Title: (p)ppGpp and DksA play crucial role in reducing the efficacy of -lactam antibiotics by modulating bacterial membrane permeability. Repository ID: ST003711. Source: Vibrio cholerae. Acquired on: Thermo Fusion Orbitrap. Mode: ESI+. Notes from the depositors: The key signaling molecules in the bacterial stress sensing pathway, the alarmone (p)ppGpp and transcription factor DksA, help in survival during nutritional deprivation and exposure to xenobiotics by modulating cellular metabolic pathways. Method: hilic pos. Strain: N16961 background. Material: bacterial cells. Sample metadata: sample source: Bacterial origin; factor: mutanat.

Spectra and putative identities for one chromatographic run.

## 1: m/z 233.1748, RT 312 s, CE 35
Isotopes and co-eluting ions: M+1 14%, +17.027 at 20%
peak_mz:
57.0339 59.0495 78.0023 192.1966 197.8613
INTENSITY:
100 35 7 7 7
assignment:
[C3H5O+] [C3H7O+] - - -
Interpretation: Composition C12H25O4+; not identified further. Estimated probability 0.91.
Ranked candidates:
- Tetrapropylene glycol, CC(O)COC(C)COC(C)COC(C)CO as [M+H-H2O]+, p=5%
- 3-[3-(3-prop-2-enoxypropoxy)propoxy]propan-1-ol, C=CCOCCCOCCCOCCCO as [M+H]+, p=4%
- CC=COC(C)COCC(C)OCC(C)O as [M+H]+ (in silico), p=4%
- something else, p=87%

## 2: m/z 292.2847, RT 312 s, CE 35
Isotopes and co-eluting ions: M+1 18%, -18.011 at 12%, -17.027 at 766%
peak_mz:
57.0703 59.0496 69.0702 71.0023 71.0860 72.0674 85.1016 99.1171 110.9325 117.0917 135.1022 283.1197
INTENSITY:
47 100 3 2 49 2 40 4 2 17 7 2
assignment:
[C4H9+] [C3H7O+] - - [C5H11+] - [C6H13+] - - [C6H13O2+] [C6H15O3+] -
Interpretation: Ion C16H38NO3+, likely [M+NH4]+ of C16H34O3; structure open. Estimated probability 0.95.

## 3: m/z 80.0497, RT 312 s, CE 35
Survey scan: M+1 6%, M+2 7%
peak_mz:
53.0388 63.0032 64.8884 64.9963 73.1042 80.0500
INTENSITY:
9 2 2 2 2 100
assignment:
[C4H5+] - - - - [C5H6N+ precursor]
Interpretation: Composition C5H6N+; not identified further. Estimated probability 0.95.

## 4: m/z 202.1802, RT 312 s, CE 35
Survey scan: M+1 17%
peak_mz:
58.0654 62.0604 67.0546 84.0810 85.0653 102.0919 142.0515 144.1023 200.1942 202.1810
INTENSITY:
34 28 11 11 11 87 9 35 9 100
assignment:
[C3H8N+] [C2H8NO+] [C5H7+] [C5H10N+] [C5H9O+] [C5H12NO+] - - - [C11H24NO2+ precursor]
Interpretation: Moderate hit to 4-Hydroxy-1-(2-hydroxyethyl)-2,2,6,6-tetramethylpiperidine, C1(O)CC(C)(C)N(CCO)C(C)(C)C1; C11H23NO2 as [M+H]+. The formula is firmer than the structure.

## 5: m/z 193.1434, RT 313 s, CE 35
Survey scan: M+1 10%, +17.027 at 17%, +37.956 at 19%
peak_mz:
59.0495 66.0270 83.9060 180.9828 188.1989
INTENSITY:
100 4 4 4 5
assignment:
[C3H7O+] - - - -
Interpretation: Composition C9H21O4+; not identified further. Estimated probability 0.96.
